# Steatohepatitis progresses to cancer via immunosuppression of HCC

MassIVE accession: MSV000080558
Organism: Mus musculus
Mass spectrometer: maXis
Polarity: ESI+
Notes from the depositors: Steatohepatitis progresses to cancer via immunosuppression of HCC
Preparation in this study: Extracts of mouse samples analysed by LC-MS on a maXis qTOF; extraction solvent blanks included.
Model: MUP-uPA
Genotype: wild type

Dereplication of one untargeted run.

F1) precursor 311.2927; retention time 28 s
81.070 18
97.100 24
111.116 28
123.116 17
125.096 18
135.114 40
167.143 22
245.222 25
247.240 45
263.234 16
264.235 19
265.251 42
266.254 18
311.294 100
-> Ion C20H39O2+, likely [M+H]+ of C20H38O2; structure open. Likely class: Fatty Acyls. (p = 0.91).
Peaks: m/z 311.294 precursor; m/z 265.251 C18H33O+; m/z 263.234 C18H31O+; m/z 247.240 C18H31+; m/z 245.222 C18H29+; m/z 167.143 C11H19O+; m/z 135.114 C10H15+; m/z 125.096 C8H13O+; m/z 123.116 C9H15+; m/z 111.116 C8H15+; m/z 97.100 C7H13+; m/z 81.070 C6H9+

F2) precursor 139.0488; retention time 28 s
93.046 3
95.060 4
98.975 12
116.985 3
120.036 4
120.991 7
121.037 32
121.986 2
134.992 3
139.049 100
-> Ion C6H7N2O2+, likely [M+H]+ of C6H6N2O2; structure open. (p = 0.96).
Ranked candidates for C6H6N2O2 [M+H]+: 2-aminonicotinic acid, Nc1ncccc1C(=O)O, p=35%; Urocanic acid, O=C(O)C=Cc1cnc[nH]1, p=8%; 4-aminonicotinic acid, Nc1ccncc1C(=O)O, p=3%; none of these, p=54%
Peaks: m/z 139.049 precursor; m/z 121.037 C6H5N2O+; m/z 95.060 C5H7N2+; m/z 93.046 C5H5N2+

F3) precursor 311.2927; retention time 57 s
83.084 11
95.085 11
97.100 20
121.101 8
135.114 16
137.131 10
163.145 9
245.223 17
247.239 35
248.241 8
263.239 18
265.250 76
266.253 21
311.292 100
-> Level 3: C20H38O2 | [M+H]+ | FA 18:1 ethyl ester or isomer.
Peaks: m/z 311.292 precursor; m/z 265.250 C18H33O+; m/z 247.239 C18H31+; m/z 163.145 C12H19+; m/z 137.131 C10H17+; m/z 135.114 C10H15+; m/z 121.101 C9H13+; m/z 97.100 C7H13+; m/z 95.085 C7H11+; m/z 83.084 C6H11+

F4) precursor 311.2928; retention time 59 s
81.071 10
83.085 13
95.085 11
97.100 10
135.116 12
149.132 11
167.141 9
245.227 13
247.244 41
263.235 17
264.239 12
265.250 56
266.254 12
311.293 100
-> Ion formula C20H39O2+; adduct and structure open. Likely class: Fatty Acyls. Possibly formed in the source. (p = 1.00).
Peaks: m/z 311.293 precursor; m/z 265.250 C18H33O+; m/z 263.235 C18H31O+; m/z 245.227 C18H29+; m/z 167.141 C11H19O+; m/z 149.132 C11H17+; m/z 135.116 C10H15+; m/z 97.100 C7H13+; m/z 95.085 C7H11+; m/z 83.085 C6H11+; m/z 81.071 C6H9+

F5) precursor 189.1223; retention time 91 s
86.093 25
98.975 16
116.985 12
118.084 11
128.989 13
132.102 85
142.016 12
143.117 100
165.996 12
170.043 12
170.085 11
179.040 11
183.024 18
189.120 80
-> Ion C8H17N2O3+, likely [M+H]+ of C8H16N2O3; structure open. Likely class: Carboxylic acids and derivatives. (p = 0.95).
Ranked candidates for C8H16N2O3 [M+H]+: Gly-Leu, CC(C)CC(NC(=O)CN)C(=O)O, p=26%; Gly-Ile, CCC(C)C(NC(=O)CN)C(=O)O, p=6%; none of these, p=68%
Peaks: m/z 189.120 precursor; m/z 143.117 C7H15N2O+; m/z 132.102 C6H14NO2+; m/z 118.084 C5H12NO2+

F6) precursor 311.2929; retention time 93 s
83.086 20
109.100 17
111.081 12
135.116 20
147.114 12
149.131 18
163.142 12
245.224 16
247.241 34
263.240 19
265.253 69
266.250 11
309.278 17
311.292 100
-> Ion C20H39O2+, likely [M+H]+ of C20H38O2; structure open. Likely class: Fatty Acyls. (p = 0.90).
Peaks: m/z 311.292 precursor; m/z 265.253 C18H33O+; m/z 247.241 C18H31+; m/z 245.224 C18H29+; m/z 149.131 C11H17+; m/z 147.114 C11H15+; m/z 135.116 C10H15+; m/z 111.081 C7H11O+; m/z 109.100 C8H13+; m/z 83.086 C6H11+

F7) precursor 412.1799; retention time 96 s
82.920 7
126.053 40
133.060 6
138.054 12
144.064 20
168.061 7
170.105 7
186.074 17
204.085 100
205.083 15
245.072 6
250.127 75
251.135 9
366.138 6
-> Ion C16H30NO11+, likely [M+H]+ of C16H29NO11; structure open. Likely class: Organooxygen compounds. (p = 0.95).
Ranked candidates for C16H29NO11 [M+H]+: CCOC1OC(CO)C(O)C(OC2OC(CO)C(O)C(O)C2O)C1NC(C)=O (in silico), p=16%; CCOC1OC(CO)C(O)C(OC2OC(CO)C(O)C(O)C2NC(C)=O)C1O, p=3%; none of these, p=81%
Peaks: m/z 366.138 C14H24NO10+; m/z 250.127 C10H20NO6+; m/z 205.083 C12H13O3+; m/z 204.085 C8H14NO5+; m/z 186.074 C8H12NO4+; m/z 144.064 C6H10NO3+; m/z 138.054 C7H8NO2+; m/z 126.053 C6H8NO2+

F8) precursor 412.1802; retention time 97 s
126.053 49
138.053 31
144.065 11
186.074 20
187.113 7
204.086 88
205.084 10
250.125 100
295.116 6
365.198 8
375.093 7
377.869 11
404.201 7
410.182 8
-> Ion C16H30NO11+, likely [M+H]+ of C16H29NO11; structure open. Likely class: Organooxygen compounds. (p = 0.94).
Ranked candidates for C16H29NO11 [M+H]+: CCOC1OC(CO)C(O)C(OC2OC(CO)C(O)C(O)C2O)C1NC(C)=O (in silico), p=16%; CCOC1OC(CO)C(O)C(OC2OC(CO)C(O)C(O)C2NC(C)=O)C1O, p=3%; none of these, p=81%
Peaks: m/z 295.116 C15H19O6+; m/z 250.125 C10H20NO6+; m/z 205.084 C12H13O3+; m/z 204.086 C8H14NO5+; m/z 186.074 C8H12NO4+; m/z 144.065 C6H10NO3+; m/z 138.053 C7H8NO2+; m/z 126.053 C6H8NO2+

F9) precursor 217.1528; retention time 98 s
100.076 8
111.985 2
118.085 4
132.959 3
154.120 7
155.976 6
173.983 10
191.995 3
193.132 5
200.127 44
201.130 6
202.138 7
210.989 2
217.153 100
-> Ion C10H21N2O3+, likely [M+H]+ of C10H20N2O3; structure open. (p = 0.95).
Ranked candidates for C10H20N2O3 [M+H]+: 2-(5-aminopentanoylamino)-3-methylbutanoic acid, CC(C)C(NC(=O)CCCCN)C(=O)O, p=18%; none of these, p=82%
Peaks: m/z 217.153 precursor; m/z 200.127 C10H18NO3+; m/z 154.120 C9H16NO+; m/z 118.085 C5H12NO2+; m/z 100.076 C5H10NO+

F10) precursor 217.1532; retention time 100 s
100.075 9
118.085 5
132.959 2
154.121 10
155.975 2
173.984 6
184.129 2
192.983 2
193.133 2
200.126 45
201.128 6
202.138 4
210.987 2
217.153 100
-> Ion C10H21N2O3+, likely [M+H]+ of C10H20N2O3; structure open. Likely class: Carboxylic acids and derivatives. (p = 0.97).
Ranked candidates for C10H20N2O3 [M+H]+: 2-(5-aminopentanoylamino)-3-methylbutanoic acid, CC(C)C(NC(=O)CCCCN)C(=O)O, p=18%; none of these, p=82%
Peaks: m/z 217.153 precursor; m/z 200.126 C10H18NO3+; m/z 154.121 C9H16NO+; m/z 118.085 C5H12NO2+; m/z 100.075 C5H10NO+

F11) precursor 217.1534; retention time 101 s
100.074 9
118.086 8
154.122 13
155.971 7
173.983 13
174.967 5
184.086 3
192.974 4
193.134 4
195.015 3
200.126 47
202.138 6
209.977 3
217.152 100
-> Ion C10H21N2O3+, likely [M+H]+ of C10H20N2O3; structure open. (p = 0.95).
Ranked candidates for C10H20N2O3 [M+H]+: 2-(5-aminopentanoylamino)-3-methylbutanoic acid, CC(C)C(NC(=O)CCCCN)C(=O)O, p=18%; none of these, p=82%
Peaks: m/z 217.152 precursor; m/z 200.126 C10H18NO3+; m/z 154.122 C9H16NO+; m/z 118.086 C5H12NO2+; m/z 100.074 C5H10NO+

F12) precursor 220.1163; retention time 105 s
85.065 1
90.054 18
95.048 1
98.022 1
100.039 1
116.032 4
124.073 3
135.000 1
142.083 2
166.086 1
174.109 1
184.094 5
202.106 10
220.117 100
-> [M+H]+, C9H17NO5, CC(C)(CO)C(O)C(=O)NCCC(=O)O, pantothenic acid [level 2].
Peaks: m/z 220.117 precursor; m/z 202.106 C9H16NO4+; m/z 184.094 C9H14NO3+; m/z 174.109 C8H16NO3+; m/z 166.086 C9H12NO2+; m/z 142.083 C7H12NO2+; m/z 124.073 C7H10NO+; m/z 116.032 C4H6NO3+ (piece *C(=O)NCCC(=O)O); m/z 100.039 C4H6NO2+; m/z 98.022 C4H4NO2+; m/z 95.048 C6H7O+; m/z 90.054 C3H8NO2+; m/z 85.065 C5H9O+

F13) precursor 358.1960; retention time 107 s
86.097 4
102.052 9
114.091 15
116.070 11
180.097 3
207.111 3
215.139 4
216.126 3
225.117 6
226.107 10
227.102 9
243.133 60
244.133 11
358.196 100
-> Ion C16H28N3O6+, likely [M+H]+ of C16H27N3O6; structure open. Likely class: Carboxylic acids and derivatives. (p = 0.95).
Ranked candidates for C16H27N3O6 [M+H]+: NCCCCCC(=O)NC(CCC(=O)O)C(=O)N1CCCC1C(=O)O (in silico), p=17%; none of these, p=83%
Peaks: m/z 358.196 precursor; m/z 244.133 C15H18NO2+; m/z 243.133 C11H19N2O4+; m/z 227.102 C10H15N2O4+; m/z 226.107 C11H16NO4+; m/z 215.139 C10H19N2O3+; m/z 207.111 C11H15N2O2+; m/z 180.097 C5H14N3O4+; m/z 116.070 C5H10NO2+; m/z 114.091 C6H12NO+; m/z 86.097 C5H12N+

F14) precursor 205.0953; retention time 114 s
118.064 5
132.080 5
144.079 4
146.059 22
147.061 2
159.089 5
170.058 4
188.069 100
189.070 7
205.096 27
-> C11H12N2O2, seen as [M+H]+. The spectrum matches Tryptophan, NC(Cc1c[nH]c2ccccc12)C(=O)O (MSI level 2). Could also be O=C(O)CNCc1c[nH]c2ccccc12. Belongs to Organoheterocyclic compounds / Indoles and derivatives.
Peaks: m/z 205.096 precursor; m/z 188.069 C11H10NO2+; m/z 170.058 C11H8NO+; m/z 159.089 C10H11N2+; m/z 146.059 C9H8NO+; m/z 144.079 C10H10N+; m/z 132.080 C9H10N+; m/z 118.064 C8H8N+

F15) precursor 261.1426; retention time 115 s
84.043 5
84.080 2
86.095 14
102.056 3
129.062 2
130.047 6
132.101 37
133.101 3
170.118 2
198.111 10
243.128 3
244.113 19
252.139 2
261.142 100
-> Formula C11H20N2O5, ion [M+H]+. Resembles gamma-Glutamylleucine (CC(C)CC(N=C(O)CCC(N)C(=O)O)C(=O)O) but not peak for peak; possibly an isomer.
Peaks: m/z 261.142 precursor; m/z 244.113 C11H18NO5+; m/z 198.111 C10H16NO3+; m/z 170.118 C9H16NO2+; m/z 132.101 C6H14NO2+; m/z 102.056 C4H8NO2+; m/z 86.095 C5H12N+; m/z 84.043 C4H6NO+

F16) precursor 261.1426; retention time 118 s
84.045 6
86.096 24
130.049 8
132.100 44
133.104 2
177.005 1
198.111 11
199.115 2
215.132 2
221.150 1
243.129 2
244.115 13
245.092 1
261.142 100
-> C11H20N2O5, seen as [M+H]+. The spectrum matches gamma-Glutamylleucine, CC(C)CC(N=C(O)CCC(N)C(=O)O)C(=O)O (MSI level 2). Regioisomers cannot be ruled out by MS2. (Organic acids and derivatives / Carboxylic acids and derivatives).
Peaks: m/z 261.142 precursor; m/z 244.115 C11H18NO5+; m/z 243.129 C11H19N2O4+; m/z 198.111 C10H16NO3+; m/z 132.100 C6H14NO2+; m/z 130.049 C5H8NO3+; m/z 86.096 C5H12N+; m/z 84.045 C4H6NO+

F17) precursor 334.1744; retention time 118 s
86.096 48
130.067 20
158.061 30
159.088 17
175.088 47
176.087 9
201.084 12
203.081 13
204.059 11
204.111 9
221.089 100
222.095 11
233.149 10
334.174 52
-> Ion C17H24N3O4+, likely [M+H]+ of C17H23N3O4; structure open. (p = 0.91).
Ranked candidates for C17H23N3O4 [M+H]+: CC(C)CC(N)C(=O)NC(CC1C(=O)Nc2ccccc21)C(=O)O (in silico), p=11%; none of these, p=89%
Peaks: m/z 334.174 precursor; m/z 221.089 C11H13N2O3+; m/z 204.111 C11H14N3O+; m/z 203.081 C11H11N2O2+; m/z 201.084 C8H13N2O4+; m/z 86.096 C5H12N+

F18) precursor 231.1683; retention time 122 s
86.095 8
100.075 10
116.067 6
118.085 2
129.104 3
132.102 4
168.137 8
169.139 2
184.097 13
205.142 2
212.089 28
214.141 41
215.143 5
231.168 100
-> Ion formula C11H23N2O3+; adduct and structure open. Likely class: Carboxylic acids and derivatives. Possibly formed in the source. (p = 1.00).
Peaks: m/z 231.168 precursor; m/z 214.141 C11H20NO3+; m/z 168.137 C10H18NO+; m/z 132.102 C6H14NO2+; m/z 100.075 C5H10NO+; m/z 86.095 C5H12N+

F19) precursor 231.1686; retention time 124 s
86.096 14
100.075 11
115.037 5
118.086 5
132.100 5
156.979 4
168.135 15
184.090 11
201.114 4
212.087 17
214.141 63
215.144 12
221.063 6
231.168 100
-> Ion formula C11H23N2O3+; adduct and structure open. Likely class: Carboxylic acids and derivatives. Possibly formed in the source. (p = 1.00).
Peaks: m/z 231.168 precursor; m/z 214.141 C11H20NO3+; m/z 132.100 C6H14NO2+; m/z 118.086 C5H12NO2+; m/z 115.037 C5H7O3+; m/z 100.075 C5H10NO+; m/z 86.096 C5H12N+

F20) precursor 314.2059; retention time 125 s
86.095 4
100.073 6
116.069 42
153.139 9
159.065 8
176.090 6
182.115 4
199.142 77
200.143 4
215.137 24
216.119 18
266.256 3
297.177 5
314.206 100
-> Ion C15H28N3O4+, likely [M+H]+ of C15H27N3O4; structure open. Likely class: Carboxylic acids and derivatives. (p = 0.94).
Peaks: m/z 314.206 precursor; m/z 297.177 C15H25N2O4+; m/z 216.119 C10H18NO4+; m/z 215.137 C10H19N2O3+; m/z 199.142 C10H19N2O2+; m/z 182.115 C10H16NO2+; m/z 176.090 C7H14NO4+; m/z 159.065 C7H11O4+; m/z 153.139 C9H17N2+; m/z 116.069 C5H10NO2+; m/z 100.073 C5H10NO+; m/z 86.095 C5H12N+
